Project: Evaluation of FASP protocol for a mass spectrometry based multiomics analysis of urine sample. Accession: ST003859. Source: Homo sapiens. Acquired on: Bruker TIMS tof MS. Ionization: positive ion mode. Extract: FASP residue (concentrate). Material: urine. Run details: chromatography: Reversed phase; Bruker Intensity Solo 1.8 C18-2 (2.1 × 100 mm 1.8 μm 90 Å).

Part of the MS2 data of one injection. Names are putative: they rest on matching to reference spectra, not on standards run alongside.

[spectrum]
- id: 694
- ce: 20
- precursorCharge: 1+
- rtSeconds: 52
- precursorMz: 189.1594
41.0381 0.19 "C3H5+"
43.0537 0.09 "C3H7+"
45.0572 0.27
56.0509 0.34
57.0535 0.11
58.0650 0.19 "C3H8N+"
60.0810 1.00 "C3H10N+"
68.9823 0.30
74.0204 0.09
84.0805 0.84 "C5H10N+"
85.0640 0.13 "C5H9O+"
86.9912 0.08
130.0854 0.10 "C6H12NO2+ (loss of C3H9N)"
171.1490 0.08 "C9H19N2O+ (loss of H2O)"
Ion formula C9H21N2O2+; adduct and structure open. Class: Carboxylic acids and derivatives.

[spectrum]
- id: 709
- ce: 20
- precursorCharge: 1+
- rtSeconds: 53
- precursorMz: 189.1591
41.0379 0.16 "C3H5+"
44.0488 0.33 "C2H6N+"
56.0498 0.51 "C3H6N+"
60.0804 0.82 "C3H10N+"
61.0852 0.10
65.0388 0.09 "C5H5+"
67.0544 0.44 "C5H7+"
68.0568 0.11
68.9817 0.33
70.9776 0.12
84.0810 1.00 "C5H10N+"
86.9929 0.33
118.9631 0.11
130.0859 0.25
Tentative: Nepsilon,nepsilon,nepsilon-trimethyllysine (C9H20N2O2, [M+H]+), C[N+](C)(C)CCCCC(N)C(=O)[O-], or a close isomer. (Organic acids and derivatives > Carboxylic acids and derivatives)

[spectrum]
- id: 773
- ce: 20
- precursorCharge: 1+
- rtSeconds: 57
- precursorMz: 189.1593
41.0387 0.28 "C3H5+"
44.0491 0.45 "C2H6N+"
45.0583 0.10
55.0532 0.14 "C4H7+"
56.0494 0.33 "C3H6N+"
58.0650 0.27 "C3H8N+"
60.0810 1.00 "C3H10N+"
67.0554 0.14
68.0590 0.11
68.9832 0.12
69.0571 0.11
84.0804 0.46 "C5H10N+"
123.0139 0.13
137.0472 0.09
[M+H]+ of C9H20N2O2. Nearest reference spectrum Nepsilon,nepsilon,nepsilon-trimethyllysine, C[N+](C)(C)CCCCC(N)C(=O)[O-]; the fit is partial, so an isomer is as likely. (Organic acids and derivatives > Carboxylic acids and derivatives)

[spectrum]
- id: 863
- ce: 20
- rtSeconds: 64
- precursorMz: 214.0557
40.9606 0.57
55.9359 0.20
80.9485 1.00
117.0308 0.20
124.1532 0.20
Not annotated.

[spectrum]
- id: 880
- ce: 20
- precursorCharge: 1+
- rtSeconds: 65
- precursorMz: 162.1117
43.0182 1.00 "C2H3O+"
44.0505 0.08
56.9650 0.03
57.0341 0.11 "C3H5O+"
58.0645 0.37 "C3H8N+"
59.0687 0.07
60.0801 0.47 "C3H10N+"
61.0850 0.06
67.0517 0.12
86.9929 0.06
103.0380 0.14 "C4H7O3+ (loss of C3H9N)"
162.1133 0.15 "C7H16NO3+ (precursor)"
Ion formula C7H16NO3+; adduct and structure open.

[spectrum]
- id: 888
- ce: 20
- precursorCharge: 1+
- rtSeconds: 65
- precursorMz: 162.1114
42.0345 0.09 "C2H4N+"
43.0179 1.00 "C2H3O+"
44.0492 0.07 "C2H6N+"
45.0579 0.10
56.0498 0.07 "C3H6N+"
57.0332 0.23 "C3H5O+"
58.0451 0.11
58.0639 0.15 "C3H8N+"
60.0810 0.74 "C3H10N+"
85.0273 0.31 "C4H5O2+ (loss of C3H11NO)"
102.0898 0.11
103.0926 0.12
162.1128 0.08 "C7H16NO3+ (precursor)"
Ion formula C7H16NO3+; adduct and structure open. Class: Organonitrogen compounds.

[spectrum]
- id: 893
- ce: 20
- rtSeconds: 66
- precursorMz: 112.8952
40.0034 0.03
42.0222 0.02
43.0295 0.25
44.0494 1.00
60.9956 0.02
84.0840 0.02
No confident match or formula.

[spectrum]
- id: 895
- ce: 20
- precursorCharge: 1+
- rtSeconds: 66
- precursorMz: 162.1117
42.0342 0.02
43.0177 1.00 "C2H3O+"
44.0212 0.07
44.0499 0.13 "C2H6N+"
57.0328 0.17 "C3H5O+"
58.0648 0.50 "C3H8N+"
59.0728 0.07
60.0804 0.77 "C3H10N+"
85.0332 0.04
102.0899 0.06
103.0373 0.11
139.0143 0.01
162.1126 0.17 "C7H16NO3+ (precursor)"
Ion formula C7H16NO3+; adduct and structure open. Class: Organonitrogen compounds.

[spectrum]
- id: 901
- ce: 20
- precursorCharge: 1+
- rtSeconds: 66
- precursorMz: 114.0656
42.0343 0.03
43.0291 0.24
44.0253 0.02
44.0494 1.00 "C2H6N+ (loss of C2H2N2O)"
45.0464 0.03
45.0533 0.01
72.0434 0.01
114.0644 0.01 "C4H8N3O+ (precursor)"
Ion formula C4H8N3O+; adduct and structure open. May be an in-source fragment.

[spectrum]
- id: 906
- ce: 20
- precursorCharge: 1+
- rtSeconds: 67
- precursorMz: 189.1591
41.0382 1.00 "C3H5+"
54.0338 0.30 "C3H4N+"
56.0488 0.82 "C3H6N+"
58.0651 0.93 "C3H8N+"
59.0713 0.38
67.0515 0.35
68.9818 0.36
72.0800 0.44 "C4H10N+"
76.0744 0.38 "C3H10NO+"
84.0818 0.77
100.0747 0.54 "C5H10NO+ (loss of C4H11NO)"
114.0905 0.31 "C6H12NO+ (loss of C3H9NO)"
147.0246 0.26
171.1479 0.42 "C9H19N2O+ (loss of H2O)"
Ion formula C9H21N2O2+; adduct and structure open.

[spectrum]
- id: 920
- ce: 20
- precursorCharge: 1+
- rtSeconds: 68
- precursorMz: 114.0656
42.0332 0.03
43.0291 0.12
43.0422 0.02
44.0494 1.00 "C2H6N+ (loss of C2H2N2O)"
Ion formula C4H8N3O+; adduct and structure open. May be an in-source fragment.

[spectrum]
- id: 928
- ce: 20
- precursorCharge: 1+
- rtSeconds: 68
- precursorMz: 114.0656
43.0292 0.10
44.0494 1.00 "C2H6N+ (loss of C2H2N2O)"
45.0468 0.02
Ion formula C4H8N3O+; adduct and structure open. May be an in-source fragment.
